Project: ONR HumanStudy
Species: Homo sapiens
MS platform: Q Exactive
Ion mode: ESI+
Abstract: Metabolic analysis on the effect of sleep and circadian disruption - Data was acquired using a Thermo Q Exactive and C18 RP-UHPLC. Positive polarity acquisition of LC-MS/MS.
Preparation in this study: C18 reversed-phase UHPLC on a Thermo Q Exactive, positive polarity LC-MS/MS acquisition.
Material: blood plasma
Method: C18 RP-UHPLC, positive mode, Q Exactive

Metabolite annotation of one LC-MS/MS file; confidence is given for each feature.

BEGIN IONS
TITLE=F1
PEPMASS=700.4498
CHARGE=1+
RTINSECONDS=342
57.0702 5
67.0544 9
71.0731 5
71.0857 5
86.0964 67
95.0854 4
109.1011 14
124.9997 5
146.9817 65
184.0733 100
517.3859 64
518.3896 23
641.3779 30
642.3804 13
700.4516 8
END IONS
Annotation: Composition C35H68NNaO9P+; not identified further. Likely class: Glycerophospholipids. Confidence 0.94.
Peaks:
- 700.4516 precursor
- 641.3779 C32H59NaO9P+ (C3H9N lost)
- 146.9817 C2H5NaO4P+
- 109.1011 C8H13+
- 95.0854 C7H11+
- 86.0964 C5H12N+
- 71.0857 C5H11+
- 67.0544 C5H7+
- 57.0702 C4H9+

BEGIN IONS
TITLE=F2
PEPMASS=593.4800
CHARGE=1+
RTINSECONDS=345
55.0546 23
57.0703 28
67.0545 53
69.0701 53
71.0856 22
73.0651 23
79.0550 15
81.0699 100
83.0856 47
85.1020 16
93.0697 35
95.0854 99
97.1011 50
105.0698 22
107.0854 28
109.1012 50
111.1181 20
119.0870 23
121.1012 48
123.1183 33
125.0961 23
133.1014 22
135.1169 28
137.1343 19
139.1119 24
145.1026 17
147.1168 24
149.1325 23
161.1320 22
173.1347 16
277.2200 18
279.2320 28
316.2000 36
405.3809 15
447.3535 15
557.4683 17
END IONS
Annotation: Composition C36H65O6+; not identified further. Confidence 0.99.
Peaks:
- 279.2320 C18H31O2+
- 161.1320 C12H17+
- 149.1325 C11H17+
- 147.1168 C11H15+
- 139.1119 C9H15O+
- 135.1169 C10H15+
- 133.1014 C10H13+
- 125.0961 C8H13O+
- 121.1012 C9H13+
- 109.1012 C8H13+
- 107.0854 C8H11+
- 105.0698 C8H9+
- 97.1011 C7H13+
- 95.0854 C7H11+
- 93.0697 C7H9+
- 85.1020 C6H13+
- 83.0856 C6H11+
- 81.0699 C6H9+
- 79.0550 C6H7+
- 73.0651 C4H9O+
- 71.0856 C5H11+
- 69.0701 C5H9+
- 67.0545 C5H7+
- 57.0703 C4H9+
- 55.0546 C4H7+

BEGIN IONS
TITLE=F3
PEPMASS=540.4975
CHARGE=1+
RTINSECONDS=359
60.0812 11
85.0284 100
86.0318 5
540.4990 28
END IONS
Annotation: Composition C33H66NO4+; not identified further. Confidence 1.00.
Peaks:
- 540.4990 precursor
- 85.0284 C4H5O2+
- 60.0812 C3H10N+

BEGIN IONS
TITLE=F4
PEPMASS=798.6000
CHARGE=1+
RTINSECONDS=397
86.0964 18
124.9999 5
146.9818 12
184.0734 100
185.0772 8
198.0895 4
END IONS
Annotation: Best ion formula, uncertain: C45H85NO8P+.
Peaks:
- 198.0895 C6H17NO4P+
- 184.0734 C5H15NO4P+
- 124.9999 C2H6O4P+
- 86.0964 C5H12N+
